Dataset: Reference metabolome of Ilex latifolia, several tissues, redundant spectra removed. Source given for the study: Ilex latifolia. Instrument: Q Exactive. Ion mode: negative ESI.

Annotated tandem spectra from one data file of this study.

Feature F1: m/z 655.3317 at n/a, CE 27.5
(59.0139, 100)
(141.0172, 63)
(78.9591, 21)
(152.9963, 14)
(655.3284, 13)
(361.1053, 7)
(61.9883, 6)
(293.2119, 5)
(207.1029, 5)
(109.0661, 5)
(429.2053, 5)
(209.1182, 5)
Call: Unknown.

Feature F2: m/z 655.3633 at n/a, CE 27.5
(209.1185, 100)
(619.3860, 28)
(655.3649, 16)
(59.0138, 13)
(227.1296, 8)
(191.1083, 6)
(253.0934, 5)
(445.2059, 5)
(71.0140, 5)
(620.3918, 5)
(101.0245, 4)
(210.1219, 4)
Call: Unknown.

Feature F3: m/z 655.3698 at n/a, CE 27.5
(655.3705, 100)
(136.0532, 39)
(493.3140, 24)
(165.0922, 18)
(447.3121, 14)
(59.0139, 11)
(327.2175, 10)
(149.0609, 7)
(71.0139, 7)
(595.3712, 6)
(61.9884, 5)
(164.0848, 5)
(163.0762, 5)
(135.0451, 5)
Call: Ion formula C34H55O12-; adduct and structure open. Confidence 0.98.
Annotated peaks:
  m/z 59.0139 C2H3O2-
  m/z 71.0139 C3H3O2-
  m/z 135.0451 C8H7O2-
  m/z 136.0532 C8H8O2-•
  m/z 149.0609 C9H9O2-
  m/z 163.0762 C10H11O2-
  m/z 164.0848 C10H12O2-•
  m/z 165.0922 C10H13O2-
  m/z 327.2175 C18H31O5-
  m/z 447.3121 C27H43O5-
  m/z 655.3705 C34H55O12- (precursor)

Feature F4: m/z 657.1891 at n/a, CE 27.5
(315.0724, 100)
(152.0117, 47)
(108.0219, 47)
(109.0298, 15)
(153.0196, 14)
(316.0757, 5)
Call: Unknown.

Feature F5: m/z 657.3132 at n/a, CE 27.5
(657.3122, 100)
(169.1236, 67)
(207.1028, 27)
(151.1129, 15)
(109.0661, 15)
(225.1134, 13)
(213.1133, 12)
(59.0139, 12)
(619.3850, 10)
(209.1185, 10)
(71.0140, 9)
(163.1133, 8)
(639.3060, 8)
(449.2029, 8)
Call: Ion formula C32H49O14-; adduct and structure open. Confidence 0.96.
Annotated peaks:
  m/z 59.0139 C2H3O2-
  m/z 71.0140 C3H3O2-
  m/z 109.0661 C7H9O-
  m/z 151.1129 C10H15O-
  m/z 163.1133 C11H15O-
  m/z 169.1236 C10H17O2-
  m/z 207.1028 C12H15O3-
  m/z 209.1185 C12H17O3-
  m/z 213.1133 C11H17O4-
  m/z 225.1134 C12H17O4-
  m/z 449.2029 C20H33O11-
  m/z 657.3122 C32H49O14- (precursor)

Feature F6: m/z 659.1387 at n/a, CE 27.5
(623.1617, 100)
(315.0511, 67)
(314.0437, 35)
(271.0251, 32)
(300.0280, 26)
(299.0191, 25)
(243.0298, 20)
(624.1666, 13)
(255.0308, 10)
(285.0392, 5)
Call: Putatively isorhamnetin-3-O-rutinoside (C28H32O16, [M+Cl]-): c1(=O)c(OC2OC(COC3OC(C)C(O)C(O)C3O)C(O)C(O)C2O)c(-c2ccc(O)c(OC)c2)oc2cc(O)cc(O)c12 A positional isomer or stereoisomer could give the same spectrum.
Annotated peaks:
  m/z 243.0298 C13H7O5-
  m/z 285.0392 C9H14ClO8-
  m/z 299.0191 C9H12ClO9-
  m/z 300.0280 C15H8O7-•
  m/z 314.0437 C16H10O7-•
  m/z 315.0511 C16H11O7-
  m/z 623.1617 C28H31O16-

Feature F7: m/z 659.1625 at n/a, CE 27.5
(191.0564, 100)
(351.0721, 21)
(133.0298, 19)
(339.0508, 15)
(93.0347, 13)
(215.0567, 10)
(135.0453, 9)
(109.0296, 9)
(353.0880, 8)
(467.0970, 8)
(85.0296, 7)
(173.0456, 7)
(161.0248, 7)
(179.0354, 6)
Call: Likely formula C31H32O16 ([M-H]-, ion C31H31O16-). Class: Organooxygen compounds. Confidence 0.99.
Annotated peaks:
  m/z 85.0296 C4H5O2-
  m/z 93.0347 C6H5O-
  m/z 109.0296 C6H5O2-
  m/z 133.0298 C8H5O2-
  m/z 135.0453 C8H7O2-
  m/z 161.0248 C9H5O3-
  m/z 173.0456 C7H9O5-
  m/z 179.0354 C9H7O4-
  m/z 191.0564 C7H11O6-
  m/z 215.0567 C9H11O6-
  m/z 339.0508 C18H11O7-
  m/z 351.0721 C16H15O9-
  m/z 353.0880 C16H17O9-

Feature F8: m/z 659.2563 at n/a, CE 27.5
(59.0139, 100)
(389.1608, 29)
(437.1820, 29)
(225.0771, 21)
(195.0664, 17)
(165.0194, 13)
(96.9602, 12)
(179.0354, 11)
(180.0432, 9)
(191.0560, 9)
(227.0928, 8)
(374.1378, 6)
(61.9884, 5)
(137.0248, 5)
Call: Likely formula C28H40O14 ([M+CH3COO]-, ion C30H43O16-). Confidence 0.93.
Annotated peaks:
  m/z 59.0139 C2H3O2-
  m/z 137.0248 C7H5O3-
  m/z 165.0194 C8H5O4-
  m/z 179.0354 C9H7O4-
  m/z 191.0560 C7H11O6-
  m/z 195.0664 C10H11O4-
  m/z 225.0771 C11H13O5-
  m/z 227.0928 C11H15O5-
  m/z 389.1608 C21H25O7-
  m/z 437.1820 C22H29O9-
Possible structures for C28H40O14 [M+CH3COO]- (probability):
  19% COc1cc(CCCO)cc(OC)c1OC(CO)C(O)c1cc(OC)c(OC2OC(CO)C(O)C(O)C2O)c(OC)c1 (in silico)
  81% other

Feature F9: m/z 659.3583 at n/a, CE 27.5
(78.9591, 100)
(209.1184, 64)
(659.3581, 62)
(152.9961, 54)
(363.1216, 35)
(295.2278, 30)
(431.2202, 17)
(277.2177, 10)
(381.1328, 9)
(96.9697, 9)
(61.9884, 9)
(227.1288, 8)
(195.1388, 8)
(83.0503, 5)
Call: Ion formula C33H56O11P-; adduct and structure open. Class: Glycerophospholipids. Confidence 0.99.
Annotated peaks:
  m/z 78.9591 O3P-
  m/z 83.0503 C5H7O-
  m/z 96.9697 H2O4P-
  m/z 152.9961 C3H6O5P-
  m/z 195.1388 C12H19O2-
  m/z 209.1184 C12H17O3-
  m/z 227.1288 C12H19O4-
  m/z 277.2177 C18H29O2-
  m/z 295.2278 C18H31O3-
  m/z 363.1216 C15H24O8P-
  m/z 381.1328 C15H26O9P-
  m/z 431.2202 C21H36O7P-
  m/z 659.3581 C33H56O11P- (precursor)

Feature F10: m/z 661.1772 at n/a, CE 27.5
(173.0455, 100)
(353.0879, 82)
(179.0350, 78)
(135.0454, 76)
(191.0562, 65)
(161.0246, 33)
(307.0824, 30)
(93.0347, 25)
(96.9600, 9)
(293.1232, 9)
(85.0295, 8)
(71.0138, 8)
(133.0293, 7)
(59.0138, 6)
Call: Ion formula C31H33O16-; adduct and structure open. Confidence 0.99.
Annotated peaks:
  m/z 59.0138 C2H3O2-
  m/z 71.0138 C3H3O2-
  m/z 85.0295 C4H5O2-
  m/z 93.0347 C6H5O-
  m/z 133.0293 C8H5O2-
  m/z 135.0454 C8H7O2-
  m/z 161.0246 C9H5O3-
  m/z 173.0455 C7H9O5-
  m/z 179.0350 C9H7O4-
  m/z 191.0562 C7H11O6-
  m/z 307.0824 C15H15O7-
  m/z 353.0879 C16H17O9-

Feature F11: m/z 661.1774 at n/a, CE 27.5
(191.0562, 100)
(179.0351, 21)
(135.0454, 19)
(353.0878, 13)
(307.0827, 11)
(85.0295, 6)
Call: Likely formula C31H34O16 ([M-H]-, ion C31H33O16-). Confidence 0.99.
Annotated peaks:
  m/z 85.0295 C4H5O2-
  m/z 135.0454 C8H7O2-
  m/z 179.0351 C9H7O4-
  m/z 191.0562 C7H11O6-
  m/z 307.0827 C15H15O7-
  m/z 353.0878 C16H17O9-

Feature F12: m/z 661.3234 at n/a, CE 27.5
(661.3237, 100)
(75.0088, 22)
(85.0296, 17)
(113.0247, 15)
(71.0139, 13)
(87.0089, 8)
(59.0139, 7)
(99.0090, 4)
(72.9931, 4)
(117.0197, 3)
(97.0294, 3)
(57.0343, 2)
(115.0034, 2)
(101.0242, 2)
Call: Likely formula C35H50O12 ([M-H]-, ion C35H49O12-). Confidence 0.94.
Annotated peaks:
  m/z 57.0343 C3H5O-
  m/z 59.0139 C2H3O2-
  m/z 71.0139 C3H3O2-
  m/z 72.9931 C2HO3-
  m/z 75.0088 C2H3O3-
  m/z 85.0296 C4H5O2-
  m/z 87.0089 C3H3O3-
  m/z 97.0294 C5H5O2-
  m/z 99.0090 C4H3O3-
  m/z 101.0242 C4H5O3-
  m/z 113.0247 C5H5O3-
  m/z 115.0034 C4H3O4-
  m/z 117.0197 C4H5O4-
  m/z 661.3237 C35H49O12- (precursor)
